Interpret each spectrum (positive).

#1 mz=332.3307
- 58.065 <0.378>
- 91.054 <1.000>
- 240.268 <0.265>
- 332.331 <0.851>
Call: [M]+ of C23H42N: Benzyl-dimethyl-tetradecylammonium, CCCCCCCCCCCCCC[N+](C)(C)Cc1ccccc1, or an isomer much like it. Confidence 0.97. RT = 9.7 min Collision energy 50.
Ranked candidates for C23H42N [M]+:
0.97 Benzyl-dimethyl-tetradecylammonium, CCCCCCCCCCCCCC[N+](C)(C)Cc1ccccc1
0.03 something else
Fragment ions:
58.065 = C3H8N+
91.054 = C7H7+
240.268 = C16H34N+ (C7H8 lost)
332.331 = precursor

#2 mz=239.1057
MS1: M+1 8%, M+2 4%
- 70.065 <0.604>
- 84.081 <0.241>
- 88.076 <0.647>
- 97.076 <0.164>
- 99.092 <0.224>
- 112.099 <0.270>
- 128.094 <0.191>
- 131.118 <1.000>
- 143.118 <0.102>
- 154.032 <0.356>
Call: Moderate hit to 4-(2-Hydroxyethyl)-1-piperazineethanesulfonic acid, O=S(=O)([O-])CCN1CC[NH+](CCO)CC1; C8H18N2O4S as [M+H]+. The formula is firmer than the structure. RT = 9.6 min Collision energy 50.
Fragment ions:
70.065 = C4H8N+
84.081 = C5H10N+
88.076 = C4H10NO+
97.076 = C5H9N2+
99.092 = C5H11N2+
131.118 = C6H15N2O+
143.118 = C7H15N2O+ (CH4O3S lost)

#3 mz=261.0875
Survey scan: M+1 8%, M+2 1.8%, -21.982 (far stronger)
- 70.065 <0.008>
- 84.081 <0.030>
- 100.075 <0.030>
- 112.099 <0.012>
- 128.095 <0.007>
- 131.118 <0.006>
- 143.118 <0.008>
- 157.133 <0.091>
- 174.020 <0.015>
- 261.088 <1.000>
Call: C8H18N2O4S, seen as [M+Na]+; assigned to 4-(2-Hydroxyethyl)-1-piperazineethanesulfonic acid, O=S(=O)(O)CCN1CCN(CCO)CC1. Class: Diazinanes. Confidence 0.98. RT = 9.7 min Collision energy 50.
Ranked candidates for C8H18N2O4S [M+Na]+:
0.98 4-(2-Hydroxyethyl)-1-piperazineethanesulfonic acid, O=S(=O)(O)CCN1CCN(CCO)CC1
0.02 something else
Fragment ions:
70.065 = C4H8N+
84.081 = C5H10N+
100.075 = C5H10NO+
131.118 = C6H15N2O+ (piece *N1CCN(CCO)CC1)
143.118 = C7H15N2O+ (piece *CN1CCN(CCO)CC1)
157.133 = C8H17N2O+ (piece *CCN1CCN(CCO)CC1)
174.020 = C4H9NNaO3S+ (C4H9NO lost)
261.088 = precursor

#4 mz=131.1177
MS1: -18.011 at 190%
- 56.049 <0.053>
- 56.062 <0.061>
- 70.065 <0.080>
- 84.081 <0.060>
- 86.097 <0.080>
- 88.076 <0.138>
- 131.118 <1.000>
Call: The ion is C6H15N2O+. Possibly formed in the source. Confidence 1.00. RT = 9.7 min Collision energy 50.
Fragment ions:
56.049 = C3H6N+ (C3H9NO lost)
70.065 = C4H8N+ (C2H7NO lost)
84.081 = C5H10N+ (CH5NO lost)
86.097 = C5H12N+ (CH3NO lost)
88.076 = C4H10NO+ (C2H5N lost)
131.118 = precursor

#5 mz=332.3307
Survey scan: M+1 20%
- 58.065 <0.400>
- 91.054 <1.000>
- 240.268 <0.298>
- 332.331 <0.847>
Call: The ion is C23H42N+. Confidence 1.00. RT = 9.6 min Collision energy 50.
Fragment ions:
58.065 = C3H8N+
91.054 = C7H7+
240.268 = C16H34N+ (C7H8 lost)
332.331 = precursor

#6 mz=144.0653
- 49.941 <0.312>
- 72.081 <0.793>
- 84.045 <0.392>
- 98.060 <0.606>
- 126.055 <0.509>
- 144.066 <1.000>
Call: Likely formula C6H9NO3 ([M+H]+, ion C6H10NO3+). Confidence 0.94. RT = 9.7 min Collision energy 50.
Ranked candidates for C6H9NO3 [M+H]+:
0.14 5,6-dimethylmorpholine-2,3-dione, CC1NC(=O)C(=O)OC1C
0.86 something else
Fragment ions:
72.081 = C4H10N+ (C2O3 lost)
84.045 = C4H6NO+ (C2H4O2 lost)
98.060 = C5H8NO+ (CH2O2 lost)
126.055 = C6H8NO2+ (H2O lost)
144.066 = precursor

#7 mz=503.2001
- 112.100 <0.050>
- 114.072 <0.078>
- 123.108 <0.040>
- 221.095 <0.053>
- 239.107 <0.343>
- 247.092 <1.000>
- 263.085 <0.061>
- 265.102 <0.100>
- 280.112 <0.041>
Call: No confident match or formula. RT = 9.7 min Collision energy 50.

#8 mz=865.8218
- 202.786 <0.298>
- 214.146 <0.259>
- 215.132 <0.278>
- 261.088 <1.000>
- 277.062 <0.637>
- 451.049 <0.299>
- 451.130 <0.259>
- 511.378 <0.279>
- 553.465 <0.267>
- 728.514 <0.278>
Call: Unassigned. RT = 9.7 min Collision energy 50.

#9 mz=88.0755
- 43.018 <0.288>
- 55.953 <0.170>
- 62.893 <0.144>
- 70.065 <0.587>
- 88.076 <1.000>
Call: The ion is C4H10NO+. Possibly formed in the source. Confidence 1.00. RT = 9.7 min Collision energy 50.
Fragment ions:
43.018 = C2H3O+ (C2H7N lost)
70.065 = C4H8N+ (H2O lost)
88.076 = precursor

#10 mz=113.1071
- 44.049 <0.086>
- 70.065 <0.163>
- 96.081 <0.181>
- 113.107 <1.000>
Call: The ion is C6H13N2+. Confidence 1.00. RT = 9.7 min Collision energy 50.
Ranked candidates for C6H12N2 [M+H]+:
0.06 2,4,5-trimethyl-2,3-dihydro-1H-imidazole, CC1=C(C)NC(C)N1
0.06 5,6-dimethyl-1,2,3,6-tetrahydropyrazine, CC1=NCCNC1C
0.06 1,2,3,6,7,8-hexahydro-1,4-diazocine, C1=NCCNCCC1
0.03 1-[(2R)-pyrrolidin-2-yl]ethanimine, CC(=N)C1CCCN1
0.79 something else
Fragment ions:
44.049 = C2H6N+ (C4H7N lost)
70.065 = C4H8N+ (C2H5N lost)
96.081 = C6H10N+ (NH3 lost)
113.107 = precursor

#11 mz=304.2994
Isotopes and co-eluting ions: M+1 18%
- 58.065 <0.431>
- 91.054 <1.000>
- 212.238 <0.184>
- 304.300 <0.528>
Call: The ion is C21H38N+. Confidence 1.00. RT = 9.6 min Collision energy 50.
Fragment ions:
58.065 = C3H8N+
91.054 = C7H7+
212.238 = C14H30N+ (C7H8 lost)
304.300 = precursor

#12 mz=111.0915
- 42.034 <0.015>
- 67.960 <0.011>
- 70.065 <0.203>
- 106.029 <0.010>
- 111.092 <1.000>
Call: The ion is C6H11N2+. Confidence 0.99. RT = 9.6 min Collision energy 50.
Fragment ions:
42.034 = C2H4N+ (C4H7N lost)
70.065 = C4H8N+ (C2H3N lost)
111.092 = precursor

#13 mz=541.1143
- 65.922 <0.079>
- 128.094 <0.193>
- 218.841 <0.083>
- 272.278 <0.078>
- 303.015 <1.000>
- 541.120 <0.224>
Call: No confident match or formula. RT = 9.7 min Collision energy 50.

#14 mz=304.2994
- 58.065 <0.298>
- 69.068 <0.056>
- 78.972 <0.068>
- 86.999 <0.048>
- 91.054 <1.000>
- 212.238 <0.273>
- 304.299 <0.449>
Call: [M]+ of C21H38N: Benzododecinium, CCCCCCCCCCCC[N+](C)(C)Cc1ccccc1, or an isomer much like it. Confidence 0.97. RT = 9.7 min Collision energy 50.
Ranked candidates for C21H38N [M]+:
0.97 Benzododecinium, CCCCCCCCCCCC[N+](C)(C)Cc1ccccc1
0.03 something else
Fragment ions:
58.065 = C3H8N+
91.054 = C7H7+
212.238 = C14H30N+ (C7H8 lost)
304.299 = precursor

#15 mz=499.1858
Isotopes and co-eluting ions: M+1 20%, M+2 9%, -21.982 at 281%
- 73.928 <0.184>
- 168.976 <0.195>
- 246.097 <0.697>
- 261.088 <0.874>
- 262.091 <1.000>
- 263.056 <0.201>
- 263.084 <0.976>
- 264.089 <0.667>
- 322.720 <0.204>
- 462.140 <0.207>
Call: The ion is C16H36N4NaO8S2+. Another ion of the same compound would help confirm this. Confidence 0.95. RT = 9.6 min Collision energy 50.
Fragment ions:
246.097 = C10H16NO6+
262.091 = C9H21NNaO2S2+

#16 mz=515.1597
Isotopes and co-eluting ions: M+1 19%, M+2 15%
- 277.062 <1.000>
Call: The ion is C16H36KN4O8S2+. Another ion of the same compound would help confirm this. Confidence 0.98. RT = 9.6 min Collision energy 50.

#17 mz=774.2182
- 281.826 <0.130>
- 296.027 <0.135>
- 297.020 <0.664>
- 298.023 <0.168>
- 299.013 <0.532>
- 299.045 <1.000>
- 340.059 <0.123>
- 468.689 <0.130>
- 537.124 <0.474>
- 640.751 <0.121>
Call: No annotation. RT = 9.6 min Collision energy 50.

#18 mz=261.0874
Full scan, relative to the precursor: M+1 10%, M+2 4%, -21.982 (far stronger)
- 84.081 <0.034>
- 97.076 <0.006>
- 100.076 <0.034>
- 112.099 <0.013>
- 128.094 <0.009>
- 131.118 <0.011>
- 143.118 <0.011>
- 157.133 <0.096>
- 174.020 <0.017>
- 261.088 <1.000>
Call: C8H18N2O4S, seen as [M+Na]+; assigned to 4-(2-Hydroxyethyl)-1-piperazineethanesulfonic acid, O=S(=O)(O)CCN1CCN(CCO)CC1. Confidence 0.98. RT = 9.7 min Collision energy 50.
Ranked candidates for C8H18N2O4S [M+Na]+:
0.98 4-(2-Hydroxyethyl)-1-piperazineethanesulfonic acid, O=S(=O)(O)CCN1CCN(CCO)CC1
0.02 something else
Fragment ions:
84.081 = C5H10N+
97.076 = C5H9N2+
100.076 = C5H10NO+
131.118 = C6H15N2O+ (piece *N1CCN(CCO)CC1)
143.118 = C7H15N2O+ (piece *CN1CCN(CCO)CC1)
157.133 = C8H17N2O+ (piece *CCN1CCN(CCO)CC1)
174.020 = C4H9NNaO3S+ (C4H9NO lost)
261.088 = precursor

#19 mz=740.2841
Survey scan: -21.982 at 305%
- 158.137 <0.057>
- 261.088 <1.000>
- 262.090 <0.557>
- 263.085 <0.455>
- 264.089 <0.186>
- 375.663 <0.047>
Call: No confident match or formula. RT = 9.7 min Collision energy 50.

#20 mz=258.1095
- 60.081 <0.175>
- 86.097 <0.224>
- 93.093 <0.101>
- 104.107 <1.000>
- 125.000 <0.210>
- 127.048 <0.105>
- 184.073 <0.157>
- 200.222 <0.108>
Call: Putatively Glycero-3-phosphocholine (C8H21NO6P, [M]+): C[N+](C)(C)CCOP(=O)(O)OCC(O)CO. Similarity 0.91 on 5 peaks. RT = 9.6 min Collision energy 50.
Fragment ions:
60.081 = C3H10N+
86.097 = C5H12N+
104.107 = C5H14NO+
125.000 = C2H6O4P+
184.073 = C5H15NO4P+ (C3H6O2 lost)

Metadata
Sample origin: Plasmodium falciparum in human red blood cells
Acquired on: Thermo Orbitrap Exploris 240
Run details: time: 8 h; strain: PfD7-GFP; health: infected; material: red blood cells; treatment: vehicle (DMSO); chromatography: HILIC; Atlantis Premier BEH Z-HILIC (100 x 2.1mm, 1.7um)
Project: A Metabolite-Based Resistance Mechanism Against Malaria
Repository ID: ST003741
